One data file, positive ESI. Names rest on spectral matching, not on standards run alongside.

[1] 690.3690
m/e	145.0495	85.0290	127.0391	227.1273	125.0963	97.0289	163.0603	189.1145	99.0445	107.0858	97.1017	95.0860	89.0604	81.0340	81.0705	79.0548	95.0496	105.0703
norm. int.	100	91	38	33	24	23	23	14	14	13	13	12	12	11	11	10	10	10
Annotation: Likely formula C33H52O14 ([M+NH4]+, ion C33H56NO14+). tR 266 s.
Fragment ions: 79.0548 C6H7+; 81.0340 C5H5O+; 81.0705 C6H9+; 85.0290 C4H5O2+; 89.0604 C4H9O2+; 95.0496 C6H7O+; 95.0860 C7H11+; 97.0289 C5H5O2+; 97.1017 C7H13+; 99.0445 C5H7O2+; 105.0703 C8H9+; 107.0858 C8H11+; 125.0963 C8H13O+; 127.0391 C6H7O3+; 145.0495 C6H9O4+; 163.0603 C6H11O5+; 189.1145 C12H15NO+•; 227.1273 C12H19O4+

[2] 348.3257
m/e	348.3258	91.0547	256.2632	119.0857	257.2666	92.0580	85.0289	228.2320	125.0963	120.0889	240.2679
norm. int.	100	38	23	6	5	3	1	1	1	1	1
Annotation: Ion formula C23H42NO+; adduct and structure open. Likely class: Benzene and substituted derivatives. tR 265 s.
Fragment ions: 91.0547 C7H7+; 119.0857 C9H11+; 256.2632 C16H34NO+ (loss of C7H8); 348.3258 precursor

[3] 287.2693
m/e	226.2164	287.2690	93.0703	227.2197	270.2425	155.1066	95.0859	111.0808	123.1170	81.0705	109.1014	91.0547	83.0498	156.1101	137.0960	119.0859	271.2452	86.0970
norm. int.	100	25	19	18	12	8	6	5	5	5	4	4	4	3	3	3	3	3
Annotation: Likely formula C16H34N2O2 ([M+H]+, ion C16H35N2O2+). tR 252 s.
Structure candidates for C16H34N2O2 [M+H]+, most likely first: N-[2-(2-hydroxyethylamino)ethyl]dodecanamide, CCCCCCCCCCCC(=O)NCCNCCO (24%); not listed (76%)
Fragment ions: 81.0705 C6H9+; 91.0547 C7H7+; 93.0703 C7H9+; 95.0859 C7H11+; 109.1014 C8H13+; 111.0808 C7H11O+; 123.1170 C9H15+; 155.1066 C9H15O2+; 226.2164 C14H28NO+ (loss of C2H7NO); 270.2425 C16H32NO2+ (loss of NH3); 287.2690 precursor

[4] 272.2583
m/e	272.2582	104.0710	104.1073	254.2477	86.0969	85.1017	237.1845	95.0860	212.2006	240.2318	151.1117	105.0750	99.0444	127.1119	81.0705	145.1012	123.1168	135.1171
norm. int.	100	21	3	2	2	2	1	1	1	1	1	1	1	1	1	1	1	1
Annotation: Ion formula C16H34NO2+; adduct and structure open. tR 272 s.
Fragment ions: 85.1017 C6H13+; 86.0969 C5H12N+; 95.0860 C7H11+; 99.0444 C5H7O2+; 104.0710 C4H10NO2+; 104.1073 C5H14NO+; 212.2006 C13H26NO+ (loss of C3H8O); 240.2318 C15H30NO+ (loss of CH4O); 254.2477 C16H32NO+ (loss of H2O); 272.2582 precursor

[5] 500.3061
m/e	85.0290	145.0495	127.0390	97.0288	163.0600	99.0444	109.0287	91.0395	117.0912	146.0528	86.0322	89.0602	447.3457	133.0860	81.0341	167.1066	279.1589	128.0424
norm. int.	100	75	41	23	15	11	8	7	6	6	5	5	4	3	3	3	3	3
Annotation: Likely formula C22H42O11 ([M+NH4]+, ion C22H46NO11+). tR 239 s.
Fragment ions: 85.0290 C4H5O2+; 89.0602 C4H9O2+; 91.0395 C3H7O3+; 97.0288 C5H5O2+; 99.0444 C5H7O2+; 109.0287 C6H5O2+; 117.0912 C6H13O2+; 127.0390 C6H7O3+; 145.0495 C6H9O4+; 163.0600 C6H11O5+

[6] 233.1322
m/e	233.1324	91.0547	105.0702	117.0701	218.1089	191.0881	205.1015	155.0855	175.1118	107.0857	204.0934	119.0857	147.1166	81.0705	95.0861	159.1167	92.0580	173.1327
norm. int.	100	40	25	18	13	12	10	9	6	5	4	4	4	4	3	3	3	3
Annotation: Ion formula C18H17+; adduct and structure open. tR 228 s.
Fragment ions: 81.0705 C6H9+; 91.0547 C7H7+; 95.0861 C7H11+; 105.0702 C8H9+; 107.0857 C8H11+; 117.0701 C9H9+; 119.0857 C9H11+; 155.0855 C12H11+ (loss of C6H6); 204.0934 C16H12+•; 205.1015 C16H13+ (loss of C2H4); 218.1089 C17H14+•; 233.1324 precursor

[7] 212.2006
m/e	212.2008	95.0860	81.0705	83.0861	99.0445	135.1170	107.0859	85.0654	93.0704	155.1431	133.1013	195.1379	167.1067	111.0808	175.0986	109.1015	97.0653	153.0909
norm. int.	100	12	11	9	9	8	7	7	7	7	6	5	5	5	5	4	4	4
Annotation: Ion formula C13H26NO+; adduct and structure open. tR 226 s.
Fragment ions: 81.0705 C6H9+; 83.0861 C6H11+; 85.0654 C5H9O+; 93.0704 C7H9+; 95.0860 C7H11+; 97.0653 C6H9O+; 107.0859 C8H11+; 109.1015 C8H13+; 111.0808 C7H11O+; 135.1170 C10H15+ (loss of C3H11NO); 155.1431 C10H19O+ (loss of C3H7N); 212.2008 precursor

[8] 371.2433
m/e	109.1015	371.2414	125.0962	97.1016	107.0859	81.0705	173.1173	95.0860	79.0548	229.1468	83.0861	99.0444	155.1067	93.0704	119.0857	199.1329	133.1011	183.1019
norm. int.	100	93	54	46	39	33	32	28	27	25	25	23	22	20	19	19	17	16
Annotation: Formula only (level 4): ion C20H35O6+; adduct uncertain. tR 246 s.
Fragment ions: 79.0548 C6H7+; 81.0705 C6H9+; 83.0861 C6H11+; 93.0704 C7H9+; 95.0860 C7H11+; 97.1016 C7H13+; 99.0444 C5H7O2+; 107.0859 C8H11+; 109.1015 C8H13+; 119.0857 C9H11+; 125.0962 C8H13O+; 155.1067 C9H15O2+; 173.1173 C9H17O3+; 183.1019 C10H15O3+; 199.1329 C11H19O3+; 371.2414 precursor

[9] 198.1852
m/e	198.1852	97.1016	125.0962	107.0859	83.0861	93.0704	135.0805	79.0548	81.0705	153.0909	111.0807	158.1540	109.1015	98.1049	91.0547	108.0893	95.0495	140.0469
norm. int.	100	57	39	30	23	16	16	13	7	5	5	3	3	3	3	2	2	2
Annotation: Ion formula C12H24NO+; adduct and structure open. tR 240 s.
Fragment ions: 79.0548 C6H7+; 81.0705 C6H9+; 83.0861 C6H11+; 91.0547 C7H7+; 93.0704 C7H9+; 97.1016 C7H13+; 107.0859 C8H11+ (loss of C4H13NO); 109.1015 C8H13+ (loss of C4H11NO); 111.0807 C7H11O+ (loss of C5H13N); 125.0962 C8H13O+ (loss of C4H11N); 158.1540 C9H20NO+ (loss of C3H4); 198.1852 precursor

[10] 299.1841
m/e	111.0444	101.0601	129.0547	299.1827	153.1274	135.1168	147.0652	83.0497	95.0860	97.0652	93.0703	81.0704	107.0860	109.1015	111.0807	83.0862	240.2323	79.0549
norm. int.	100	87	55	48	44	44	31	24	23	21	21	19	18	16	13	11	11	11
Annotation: Ion formula C16H27O5+; adduct and structure open. tR 258 s.
Fragment ions: 79.0549 C6H7+; 81.0704 C6H9+; 83.0497 C5H7O+; 83.0862 C6H11+; 93.0703 C7H9+; 95.0860 C7H11+; 97.0652 C6H9O+; 101.0601 C5H9O2+; 107.0860 C8H11+; 109.1015 C8H13+; 111.0444 C6H7O2+; 111.0807 C7H11O+; 129.0547 C6H9O3+; 135.1168 C10H15+; 147.0652 C6H11O4+; 153.1274 C10H17O+; 299.1827 precursor

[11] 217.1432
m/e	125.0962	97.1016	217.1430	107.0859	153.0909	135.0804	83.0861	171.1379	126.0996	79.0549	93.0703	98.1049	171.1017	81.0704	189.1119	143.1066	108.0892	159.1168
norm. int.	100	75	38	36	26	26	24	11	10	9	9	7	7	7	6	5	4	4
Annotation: Ion formula C11H21O4+; adduct and structure open. tR 242 s.
Fragment ions: 79.0549 C6H7+; 81.0704 C6H9+; 83.0861 C6H11+; 93.0703 C7H9+; 97.1016 C7H13+; 107.0859 C8H11+; 125.0962 C8H13O+ (loss of C3H8O3); 135.0804 C9H11O+ (loss of C2H10O3); 143.1066 C8H15O2+ (loss of C3H6O2); 153.0909 C9H13O2+ (loss of C2H8O2); 171.1017 C9H15O3+ (loss of C2H6O); 171.1379 C10H19O2+ (loss of CH2O2); 189.1119 C9H17O4+ (loss of C2H4); 217.1430 precursor

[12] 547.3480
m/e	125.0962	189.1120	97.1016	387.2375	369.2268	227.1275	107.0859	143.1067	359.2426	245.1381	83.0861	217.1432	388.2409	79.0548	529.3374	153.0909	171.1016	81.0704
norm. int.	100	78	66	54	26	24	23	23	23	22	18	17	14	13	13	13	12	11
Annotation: Likely formula C28H50O10 ([M+H]+, ion C28H51O10+). tR 283 s.
Fragment ions: 79.0548 C6H7+; 81.0704 C6H9+; 83.0861 C6H11+; 97.1016 C7H13+; 107.0859 C8H11+; 125.0962 C8H13O+; 143.1067 C8H15O2+; 153.0909 C9H13O2+; 171.1016 C9H15O3+; 189.1120 C9H17O4+; 217.1432 C11H21O4+; 227.1275 C12H19O4+; 245.1381 C12H21O5+; 359.2426 C19H35O6+; 369.2268 C20H33O6+; 387.2375 C20H35O7+; 529.3374 C28H49O9+ (loss of H2O)

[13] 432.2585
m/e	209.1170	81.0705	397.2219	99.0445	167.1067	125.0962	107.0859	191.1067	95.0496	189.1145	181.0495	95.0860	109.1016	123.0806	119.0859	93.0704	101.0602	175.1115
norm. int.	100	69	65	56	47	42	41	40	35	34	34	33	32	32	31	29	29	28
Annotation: Ion formula C21H38NO8+; adduct and structure open. tR 235 s.
Fragment ions: 81.0705 C6H9+; 93.0704 C7H9+; 95.0496 C6H7O+; 95.0860 C7H11+; 99.0445 C5H7O2+; 101.0602 C5H9O2+; 107.0859 C8H11+; 109.1016 C8H13+; 119.0859 C9H11+; 123.0806 C8H11O+; 125.0962 C8H13O+; 167.1067 C10H15O2+; 175.1115 C12H15O+; 181.0495 C9H9O4+; 189.1145 C12H15NO+•; 191.1067 C12H15O2+; 209.1170 C12H17O3+; 397.2219 C21H33O7+ (loss of H2O + NH3)

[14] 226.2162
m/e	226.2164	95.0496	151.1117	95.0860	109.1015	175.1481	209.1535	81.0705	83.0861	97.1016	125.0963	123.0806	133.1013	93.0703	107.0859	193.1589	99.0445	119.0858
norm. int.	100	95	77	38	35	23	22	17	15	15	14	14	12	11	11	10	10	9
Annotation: Ion formula C14H28NO+; adduct and structure open. Possibly formed in the source. tR 252 s.
Fragment ions: 81.0705 C6H9+; 83.0861 C6H11+; 93.0703 C7H9+; 95.0496 C6H7O+; 95.0860 C7H11+; 97.1016 C7H13+; 107.0859 C8H11+; 109.1015 C8H13+; 119.0858 C9H11+; 123.0806 C8H11O+; 125.0963 C8H13O+; 226.2164 precursor

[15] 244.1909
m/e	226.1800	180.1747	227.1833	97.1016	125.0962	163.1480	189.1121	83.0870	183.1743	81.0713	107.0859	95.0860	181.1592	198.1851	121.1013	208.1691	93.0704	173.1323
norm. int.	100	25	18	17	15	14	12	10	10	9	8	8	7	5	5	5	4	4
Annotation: Formula C13H25NO3, ion [M+H]+. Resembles N-Undecanoylglycine (C(=O)(O)CNC(=O)CCCCCCCCCC) but not peak for peak; possibly an isomer. Branching and double-bond position are not determined by this spectrum. tR 227 s.
Fragment ions: 95.0860 C7H11+; 97.1016 C7H13+; 107.0859 C8H11+; 121.1013 C9H13+; 163.1480 C12H19+ (loss of CH7NO3); 173.1323 C13H17+ (loss of H9NO3); 180.1747 C12H22N+ (loss of CH2O2 + H2O); 181.1592 C12H21O+ (loss of CH5NO2); 198.1851 C12H24NO+ (loss of CH2O2); 226.1800 C13H24NO2+ (loss of H2O)

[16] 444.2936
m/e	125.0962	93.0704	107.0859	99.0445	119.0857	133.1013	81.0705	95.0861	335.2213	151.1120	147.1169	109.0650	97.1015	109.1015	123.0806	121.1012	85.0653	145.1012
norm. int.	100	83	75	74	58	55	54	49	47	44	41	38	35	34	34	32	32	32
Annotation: Ion formula C23H42NO7+; adduct and structure open. tR 269 s.
Fragment ions: 81.0705 C6H9+; 85.0653 C5H9O+; 93.0704 C7H9+; 95.0861 C7H11+; 97.1015 C7H13+; 99.0445 C5H7O2+; 107.0859 C8H11+; 109.0650 C7H9O+; 109.1015 C8H13+; 119.0857 C9H11+; 121.1012 C9H13+; 123.0806 C8H11O+; 125.0962 C8H13O+; 145.1012 C11H13+; 147.1169 C11H15+; 151.1120 C10H15O+; 335.2213 C20H31O4+

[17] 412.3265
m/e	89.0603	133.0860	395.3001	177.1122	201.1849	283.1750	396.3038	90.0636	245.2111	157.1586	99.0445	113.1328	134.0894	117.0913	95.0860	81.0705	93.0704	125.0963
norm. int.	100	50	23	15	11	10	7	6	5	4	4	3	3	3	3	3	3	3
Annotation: Likely formula C20H42O7 ([M+NH4]+, ion C20H46NO7+). Likely class: Organooxygen compounds. tR 289 s.
Structure candidates for C20H42O7 [M+NH4]+, most likely first: CCCCCCCCOCCOCCOCCOCCOCCOCCO (38%); CCCCC(CC)COCCOCCOCCOCCOCCOCCO (4%); not listed (58%)
Fragment ions: 89.0603 C4H9O2+; 157.1586 C10H21O+; 177.1122 C8H17O4+; 201.1849 C12H25O2+; 283.1750 C12H27O7+; 395.3001 C20H43O7+ (loss of NH3)

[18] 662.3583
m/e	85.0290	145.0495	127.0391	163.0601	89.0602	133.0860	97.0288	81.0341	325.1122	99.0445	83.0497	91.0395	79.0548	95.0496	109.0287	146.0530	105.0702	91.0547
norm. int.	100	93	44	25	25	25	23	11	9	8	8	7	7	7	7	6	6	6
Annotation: Likely formula C28H52O16 ([M+NH4]+, ion C28H56NO16+). tR 230 s.
Fragment ions: 79.0548 C6H7+; 81.0341 C5H5O+; 83.0497 C5H7O+; 85.0290 C4H5O2+; 89.0602 C4H9O2+; 91.0395 C3H7O3+; 91.0547 C7H7+; 95.0496 C6H7O+; 97.0288 C5H5O2+; 99.0445 C5H7O2+; 105.0702 C8H9+; 109.0287 C6H5O2+; 127.0391 C6H7O3+; 145.0495 C6H9O4+; 163.0601 C6H11O5+; 325.1122 C12H21O10+

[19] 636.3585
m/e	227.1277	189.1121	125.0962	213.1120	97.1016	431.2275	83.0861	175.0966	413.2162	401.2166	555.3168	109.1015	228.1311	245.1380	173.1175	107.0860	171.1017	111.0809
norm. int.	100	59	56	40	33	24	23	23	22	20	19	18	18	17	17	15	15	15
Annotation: Likely formula C30H50O13 ([M+NH4]+, ion C30H54NO13+). tR 271 s.
Fragment ions: 83.0861 C6H11+; 97.1016 C7H13+; 107.0860 C8H11+; 109.1015 C8H13+; 111.0809 C7H11O+; 125.0962 C8H13O+; 171.1017 C9H15O3+; 173.1175 C9H17O3+; 175.0966 C8H15O4+; 189.1121 C9H17O4+; 213.1120 C11H17O4+; 227.1277 C12H19O4+; 245.1380 C12H21O5+; 401.2166 C20H33O8+; 413.2162 C21H33O8+; 431.2275 C21H35O9+; 555.3168 C29H47O10+ (loss of CH7NO3)

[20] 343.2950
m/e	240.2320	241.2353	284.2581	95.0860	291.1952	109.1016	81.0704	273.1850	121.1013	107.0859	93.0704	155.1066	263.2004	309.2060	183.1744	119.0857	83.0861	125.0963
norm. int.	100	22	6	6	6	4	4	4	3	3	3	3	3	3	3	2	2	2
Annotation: Ion formula C19H39N2O3+; adduct and structure open. tR 269 s.
Fragment ions: 95.0860 C7H11+; 240.2320 C15H30NO+; 284.2581 C17H34NO2+ (loss of C2H5NO)

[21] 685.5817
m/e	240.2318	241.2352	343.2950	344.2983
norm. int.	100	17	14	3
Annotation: Ion formula C38H77N4O6+; adduct and structure open. tR 258 s.
Structure candidates for C19H38N2O3 [2M+H]+, most likely first: Lauramidopropyl betaine, CCCCCCCCCCCC(=O)NCCC[N+](C)(C)CC(=O)[O-] (30%); not listed (70%)
Fragment ions: 240.2318 C15H30NO+; 343.2950 C19H39N2O3+

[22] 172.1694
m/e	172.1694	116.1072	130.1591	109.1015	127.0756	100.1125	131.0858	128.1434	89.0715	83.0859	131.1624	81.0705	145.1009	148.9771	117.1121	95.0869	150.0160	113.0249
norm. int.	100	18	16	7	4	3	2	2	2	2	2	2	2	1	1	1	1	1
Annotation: Likely formula C10H21NO ([M+H]+, ion C10H22NO+). tR 251 s.
Fragment ions: 81.0705 C6H9+ (loss of C4H13NO); 83.0859 C6H11+ (loss of C4H11NO); 100.1125 C6H14N+ (loss of C4H8O); 109.1015 C8H13+ (loss of C2H9NO); 116.1072 C6H14NO+ (loss of C4H8); 128.1434 C8H18N+ (loss of C2H4O); 130.1591 C8H20N+ (loss of C2H2O); 172.1694 precursor

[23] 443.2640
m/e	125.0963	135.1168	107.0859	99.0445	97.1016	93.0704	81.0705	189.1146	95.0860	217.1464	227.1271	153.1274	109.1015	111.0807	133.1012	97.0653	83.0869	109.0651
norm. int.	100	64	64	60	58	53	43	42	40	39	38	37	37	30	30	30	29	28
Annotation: Ion formula C23H39O8+; adduct and structure open. tR 272 s.
Fragment ions: 81.0705 C6H9+; 93.0704 C7H9+; 95.0860 C7H11+; 97.0653 C6H9O+; 97.1016 C7H13+; 99.0445 C5H7O2+; 107.0859 C8H11+; 109.0651 C7H9O+; 109.1015 C8H13+; 111.0807 C7H11O+; 125.0963 C8H13O+; 135.1168 C10H15+; 153.1274 C10H17O+; 227.1271 C12H19O4+

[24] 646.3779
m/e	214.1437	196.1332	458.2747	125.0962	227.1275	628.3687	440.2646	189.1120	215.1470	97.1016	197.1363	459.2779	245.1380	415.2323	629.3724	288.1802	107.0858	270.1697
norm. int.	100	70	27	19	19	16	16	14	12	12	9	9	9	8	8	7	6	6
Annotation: Likely formula C32H55NO12 ([M+H]+, ion C32H56NO12+). tR 268 s.
Fragment ions: 97.1016 C7H13+; 107.0858 C8H11+; 125.0962 C8H13O+; 189.1120 C9H17O4+; 196.1332 C11H18NO2+; 214.1437 C11H20NO3+; 227.1275 C12H19O4+; 245.1380 C12H21O5+; 270.1697 C14H24NO4+; 288.1802 C14H26NO5+; 415.2323 C21H35O8+; 440.2646 C23H38NO7+; 458.2747 C23H40NO8+; 628.3687 C32H54NO11+ (loss of H2O)

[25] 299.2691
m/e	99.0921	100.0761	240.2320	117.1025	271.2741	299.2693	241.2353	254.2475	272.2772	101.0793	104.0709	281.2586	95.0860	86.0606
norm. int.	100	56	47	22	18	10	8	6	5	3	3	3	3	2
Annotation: Ion formula C17H35N2O2+; adduct and structure open. tR 301 s.
Fragment ions: 99.0921 C5H11N2+; 100.0761 C5H10NO+; 117.1025 C5H13N2O+; 240.2320 C15H30NO+ (loss of C2H5NO); 254.2475 C16H32NO+ (loss of CH3NO); 271.2741 C16H35N2O+ (loss of CO); 299.2693 precursor

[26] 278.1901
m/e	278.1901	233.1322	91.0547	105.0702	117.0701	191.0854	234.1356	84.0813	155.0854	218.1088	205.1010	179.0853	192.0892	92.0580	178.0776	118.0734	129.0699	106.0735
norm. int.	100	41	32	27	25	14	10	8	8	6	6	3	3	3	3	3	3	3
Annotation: Ion formula C20H24N+; adduct and structure open. Likely class: Dibenzocycloheptenes. tR 228 s.
Fragment ions: 84.0813 C5H10N+; 91.0547 C7H7+; 105.0702 C8H9+; 117.0701 C9H9+; 129.0699 C10H9+; 155.0854 C12H11+; 179.0853 C14H11+ (loss of C6H13N); 191.0854 C15H11+ (loss of C5H13N); 205.1010 C16H13+ (loss of C4H11N); 218.1088 C17H14+•; 233.1322 C18H17+ (loss of C2H7N); 278.1901 precursor

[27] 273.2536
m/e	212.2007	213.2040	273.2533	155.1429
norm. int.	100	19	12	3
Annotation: Ion formula C15H33N2O2+; adduct and structure open. tR 225 s.
Fragment ions: 212.2007 C13H26NO+ (loss of C2H7NO); 273.2533 precursor

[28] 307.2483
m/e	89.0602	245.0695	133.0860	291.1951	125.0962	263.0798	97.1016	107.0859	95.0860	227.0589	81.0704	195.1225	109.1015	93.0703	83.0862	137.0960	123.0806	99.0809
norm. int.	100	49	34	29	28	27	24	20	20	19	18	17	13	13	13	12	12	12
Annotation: Likely formula C16H34O5 ([M+H]+, ion C16H35O5+). tR 288 s.
Structure candidates for C16H34O5 [M+H]+, most likely first: CCCCCCCCOCCOCCOCCOCCO (34%); not listed (66%)
Fragment ions: 81.0704 C6H9+; 83.0862 C6H11+; 89.0602 C4H9O2+; 93.0703 C7H9+; 95.0860 C7H11+; 97.1016 C7H13+; 99.0809 C6H11O+; 107.0859 C8H11+; 109.1015 C8H13+; 123.0806 C8H11O+; 125.0962 C8H13O+; 137.0960 C9H13O+; 195.1225 C8H19O5+

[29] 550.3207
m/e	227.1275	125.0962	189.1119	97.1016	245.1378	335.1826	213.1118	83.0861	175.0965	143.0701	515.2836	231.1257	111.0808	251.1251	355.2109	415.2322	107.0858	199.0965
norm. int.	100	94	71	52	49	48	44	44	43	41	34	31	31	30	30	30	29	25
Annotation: Ion formula C24H49NNaO11+; adduct and structure open. This ion alone may not settle the call. tR 258 s.
Fragment ions: 83.0861 C6H11+; 97.1016 C7H13+; 107.0858 C8H11+; 111.0808 C7H11O+; 125.0962 C8H13O+; 143.0701 C7H11O3+; 175.0965 C8H15O4+; 189.1119 C9H17O4+; 199.0965 C10H15O4+; 213.1118 C11H17O4+; 227.1275 C12H19O4+; 231.1257 C14H17NO2+•; 245.1378 C12H21O5+; 355.2109 C17H32NaO6+

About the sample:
Source given for the study: environmental samples
Instrument: Q-Exactive
Preparation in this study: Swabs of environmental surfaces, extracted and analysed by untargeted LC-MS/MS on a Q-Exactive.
Setting: human habitat
Material: environmental swab
Title: MS Human Habitat Group 2
Tags: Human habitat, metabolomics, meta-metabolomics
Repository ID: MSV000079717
